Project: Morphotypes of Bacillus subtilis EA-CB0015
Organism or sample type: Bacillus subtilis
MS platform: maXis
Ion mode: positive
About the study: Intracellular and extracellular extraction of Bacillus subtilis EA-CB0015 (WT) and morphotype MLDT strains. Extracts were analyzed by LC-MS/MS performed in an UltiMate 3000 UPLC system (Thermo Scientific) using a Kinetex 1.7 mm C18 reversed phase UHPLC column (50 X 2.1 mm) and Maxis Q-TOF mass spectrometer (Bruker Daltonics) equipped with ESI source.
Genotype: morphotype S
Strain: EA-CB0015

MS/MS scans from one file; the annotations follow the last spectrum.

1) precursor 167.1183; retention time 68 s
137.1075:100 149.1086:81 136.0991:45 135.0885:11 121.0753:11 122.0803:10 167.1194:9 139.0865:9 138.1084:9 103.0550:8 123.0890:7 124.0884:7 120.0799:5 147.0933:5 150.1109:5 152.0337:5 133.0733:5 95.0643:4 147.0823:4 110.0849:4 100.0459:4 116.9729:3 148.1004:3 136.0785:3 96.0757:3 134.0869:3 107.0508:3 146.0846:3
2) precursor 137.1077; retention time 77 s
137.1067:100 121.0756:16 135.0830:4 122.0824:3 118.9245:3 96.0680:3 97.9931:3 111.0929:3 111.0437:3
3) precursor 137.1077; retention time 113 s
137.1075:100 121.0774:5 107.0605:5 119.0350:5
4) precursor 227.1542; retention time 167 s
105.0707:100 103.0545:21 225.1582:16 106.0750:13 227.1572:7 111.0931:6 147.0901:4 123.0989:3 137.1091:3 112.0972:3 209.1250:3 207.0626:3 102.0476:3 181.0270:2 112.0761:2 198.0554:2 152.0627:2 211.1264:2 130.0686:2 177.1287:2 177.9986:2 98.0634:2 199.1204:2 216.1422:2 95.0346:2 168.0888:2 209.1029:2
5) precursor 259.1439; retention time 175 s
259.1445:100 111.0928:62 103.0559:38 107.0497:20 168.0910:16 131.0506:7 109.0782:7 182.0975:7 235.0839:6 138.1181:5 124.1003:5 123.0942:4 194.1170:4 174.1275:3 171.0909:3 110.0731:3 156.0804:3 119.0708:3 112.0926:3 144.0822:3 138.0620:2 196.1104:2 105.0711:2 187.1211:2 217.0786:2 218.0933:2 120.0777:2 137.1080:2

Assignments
1 (167.1183): C9H15N2O+; most likely C9H14N2O as [M+H]+. No structure assigned. Class: Diazines. (p = 0.97).
Assigned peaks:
  167.1194: C9H15N2O+ precursor
  149.1086: C9H13N2+
  139.0865: C7H11N2O+
  137.1075: C8H13N2+
  121.0753: C7H9N2+
  120.0799: C8H10N+
  103.0550: C8H7+
Candidates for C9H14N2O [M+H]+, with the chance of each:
  18% 2-(3,5,6-trimethylpyrazin-2-yl)ethanol, Cc1nc(C)c(CCO)nc1C
  82% none of these
2 (137.1077): C8H13N2+; most likely C8H12N2 as [M+H]+. No structure assigned.
Assigned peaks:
  137.1067: C8H13N2+ precursor
  121.0756: C7H9N2+
  111.0929: C6H11N2+
Candidates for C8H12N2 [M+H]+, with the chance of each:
  42% 3-Ethyl-2,5-dimethylpyrazine, CCc1nc(C)cnc1C
  18% 5-Ethyl-2,3-dimethylpyrazine, CCc1cnc(C)c(C)n1
  18% 2-Isopropyl-5-methylpyrazine, Cc1cnc(C(C)C)cn1
  22% none of these
3 (137.1077): C8H13N2+; most likely C8H12N2 as [M+H]+. No structure assigned.
Assigned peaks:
  137.1075: C8H13N2+ precursor
  121.0774: C7H9N2+
  107.0605: C6H7N2+
Candidates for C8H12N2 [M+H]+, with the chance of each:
  30% 2-Isopropyl-5-methylpyrazine, Cc1cnc(C(C)C)cn1
  30% 5-Ethyl-2,3-dimethylpyrazine, CCc1cnc(C)c(C)n1
  4% 4-ethylidene-5-propylidene-1H-imidazole, CC=c1nc[nH]c1=CCC
  36% none of these
4 (227.1542): C15H19N2+; most likely C15H18N2 as [M+H]+. No structure assigned.
Assigned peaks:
  227.1572: C15H19N2+ precursor
  111.0931: C6H11N2+
  105.0707: C8H9+
  103.0545: C8H7+
5 (259.1439): C15H19N2O2+; most likely C15H18N2O2 as [M+H]+. No structure assigned. (p = 0.90).
Assigned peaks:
  259.1445: C15H19N2O2+ precursor
  194.1170: C11H16NO2+
  182.0975: C13H12N+
  174.1275: C12H16N+
  171.0909: C11H11N2+
  156.0804: C11H10N+
  144.0822: C10H10N+
  131.0506: C9H7O+
  111.0928: C6H11N2+
  107.0497: C7H7O+
  105.0711: C8H9+
  103.0559: C8H7+
Candidates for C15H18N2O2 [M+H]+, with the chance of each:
  49% 3-phenyl-2-(2,4,5-trimethylimidazol-1-yl)propanoic acid, Cc1nc(C)n(C(Cc2ccccc2)C(=O)O)c1C
  51% none of these
